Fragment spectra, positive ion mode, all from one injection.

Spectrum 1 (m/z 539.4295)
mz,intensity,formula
165.1261,5,C11H17O+
279.2291,5,
319.2169,16,
343.2815,11,C20H39O4+
349.3167,6,
361.3075,5,C24H41O2+
391.3580,13,C26H47O2+
392.3544,10,
433.1120,8,
467.3885,12,C32H51O2+ loss of H8O4
468.3961,12,C32H52O2+•
479.3196,11,
485.3984,18,C32H53O3+ loss of 3 H2O
486.4035,13,C32H54O3+•
498.2706,28,
503.4092,40,C32H55O4+ loss of 2 H2O
504.4181,81,C32H56O4+•
521.4189,100,C32H57O5+ loss of H2O
522.2752,6,
522.4180,34,
522.4341,16,
539.4225,83,
-> Formula C32H58O6 ([M+H]+), rings plus double bonds: 4. No structure assigned. RT 1.6 min.

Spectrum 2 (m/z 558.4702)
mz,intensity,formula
109.1009,3,
133.1006,3,
147.1185,3,
161.1309,3,
189.1626,11,C14H21+
207.1725,14,
211.1669,3,
225.1859,10,C14H25O2+
245.2271,11,C18H29+
253.2512,5,C17H33O+
263.2363,18,C18H31O+
281.2466,100,C18H33O2+
299.2592,28,C18H35O3+
317.2686,72,C18H37O4+
371.2273,3,
372.2343,4,
373.2332,5,
487.4101,3,
499.2277,3,
505.4250,13,C32H57O4+ loss of 2 H2O + NH3
523.4343,43,C32H59O5+ loss of H2O + NH3
541.4420,48,C32H61O6+ loss of NH3
-> Ion formula probably C32H64NO6+. RT 1.7 min.

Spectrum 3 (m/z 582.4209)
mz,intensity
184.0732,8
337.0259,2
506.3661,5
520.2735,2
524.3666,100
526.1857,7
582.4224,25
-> No annotation. RT 2.5 min.

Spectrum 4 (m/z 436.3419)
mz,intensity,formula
71.0891,2,
84.0840,1,
88.1143,3,
113.1319,2,C8H17+
149.0223,42,C8H5O3+
167.0348,8,C8H7O4+
261.1523,2,
279.1582,9,C16H23O4+
353.1908,2,
359.3017,1,
364.3126,2,
377.2171,1,
383.3328,1,
391.2820,54,C24H39O4+ loss of C2H7N
395.3004,3,
401.3058,2,
401.3355,1,
419.1574,2,
419.2036,2,
419.3124,9,C26H43O4+ loss of NH3
419.3296,1,
436.3426,100,C26H46NO4+ precursor
-> C26H46NO4+; most likely C26H42O4 as [M+NH4]+. No structure assigned. Class: Benzene and substituted derivatives. RT 3.9 min.

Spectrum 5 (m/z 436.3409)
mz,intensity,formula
113.1356,3,
149.0236,49,C8H5O3+
167.0332,12,C8H7O4+
261.1514,6,
279.1617,15,
305.2052,1,
383.2965,6,C26H39O2+ loss of 2 H2O + NH3
391.2843,59,C24H39O4+ loss of C2H7N
419.3246,3,
436.3407,100,C26H46NO4+ precursor
-> C26H46NO4+; most likely C26H42O4 as [M+NH4]+. No structure assigned. Class: Benzene and substituted derivatives. RT 4.1 min.

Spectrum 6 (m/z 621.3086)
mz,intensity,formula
213.1637,1,
215.1423,3,C15H19O+
223.0518,9,C11H12O3P+
241.0614,1,
241.1955,1,
243.1750,2,
271.2055,8,C19H27O+
279.1143,10,C15H20O3P+
297.1237,1,
335.1770,13,
397.0583,3,C17H19O7P2+
433.1542,3,C19H31O7P2+
453.1216,17,C21H27O7P2+
509.1835,51,C25H35O7P2+
565.2455,36,C29H43O7P2+ loss of C4H8
621.3062,100,C33H51O7P2+ precursor
-> C33H51O7P2+; most likely C33H50O7P2 as [M+H]+. No structure assigned. Class: Benzene and substituted derivatives. RT 4.6 min.
Ranked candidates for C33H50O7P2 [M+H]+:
- CC(C)(C)c1ccc(OP2OCC3(CO2)COP(=O)(Oc2ccc(C(C)(C)C)cc2C(C)(C)C)OC3)c(C(C)(C)C)c1 0.30
- CC(C)(C)c1ccc(OP2(=O)OCC3(CO2)COP(=O)(c2ccc(C(C)(C)C)cc2C(C)(C)C)OC3)c(C(C)(C)C)c1 (in silico) 0.04
- other 0.66

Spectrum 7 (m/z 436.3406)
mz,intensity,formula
57.0733,6,
88.1114,6,C5H14N+
149.0233,74,C8H5O3+
167.0282,2,
261.1491,5,
337.2214,2,
383.2954,5,C26H39O2+ loss of 2 H2O + NH3
391.2667,14,
391.2860,59,C24H39O4+ loss of C2H7N
391.3070,3,
406.2335,3,
419.2859,8,
419.3156,46,C26H43O4+ loss of NH3
436.3450,100,C26H46NO4+ precursor
-> The ion is C26H46NO4+. RT 5.3 min.
Ranked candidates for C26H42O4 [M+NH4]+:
- Dinonyl phthalate, CCCCCCCCCOC(=O)c1ccccc1C(=O)OCCCCCCCCC 0.09
- Octyl decyl phthalate, CCCCCCCCCCOC(=O)c1ccccc1C(=O)OCCCCCCCC 0.06
- bis(2-ethylheptyl) benzene-1,2-dicarboxylate, CCCCCC(CC)COC(=O)c1ccccc1C(=O)OCC(CC)CCCCC 0.05
- 2-(16-methylheptadecan-7-yloxycarbonyl)benzoic acid, CCCCCCC(CCCCCCCCC(C)C)OC(=O)c1ccccc1C(=O)O 0.03
- other 0.77

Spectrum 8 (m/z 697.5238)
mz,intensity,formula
514.4566,18,
638.4492,29,C34H66NNaO6P+ loss of C3H9N
697.5216,100,C37H75N2NaO6P+ precursor
-> Lipid SM 32:1;O2 (C37H75N2O6P, [M+Na]+); chains and positions are not fixed. RT 5.3 min.

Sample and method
Sample origin: Homo sapiens
Method: positive mode
Clinical group: Sudden Infant Death Syndrome
Material: postmortem serum
Project: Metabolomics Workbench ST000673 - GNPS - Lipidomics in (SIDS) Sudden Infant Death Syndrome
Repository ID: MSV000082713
